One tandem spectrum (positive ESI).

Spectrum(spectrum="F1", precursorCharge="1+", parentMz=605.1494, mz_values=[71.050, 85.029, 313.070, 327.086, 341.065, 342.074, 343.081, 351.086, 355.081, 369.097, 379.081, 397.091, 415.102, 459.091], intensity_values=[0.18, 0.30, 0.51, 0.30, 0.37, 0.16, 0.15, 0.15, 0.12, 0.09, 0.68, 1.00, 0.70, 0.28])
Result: Likely formula C28H28O15 ([M+H]+, ion C28H29O15+). Likely class: Flavonoids. Eluted at 5.5 min.
Annotated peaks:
- 71.050: C4H7O+
- 85.029: C4H5O2+
- 313.070: C17H13O6+
- 327.086: C18H15O6+
- 341.065: C18H13O7+
- 342.074: C18H14O7+•
- 343.081: C18H15O7+
- 351.086: C20H15O6+
- 355.081: C19H15O7+
- 369.097: C20H17O7+
- 379.081: C21H15O7+
- 397.091: C21H17O8+
- 415.102: C21H19O9+
- 459.091: C22H19O11+

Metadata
Organism or sample type: Senna hebecarpa
Mass spectrometer: Orbitrap Fusion
This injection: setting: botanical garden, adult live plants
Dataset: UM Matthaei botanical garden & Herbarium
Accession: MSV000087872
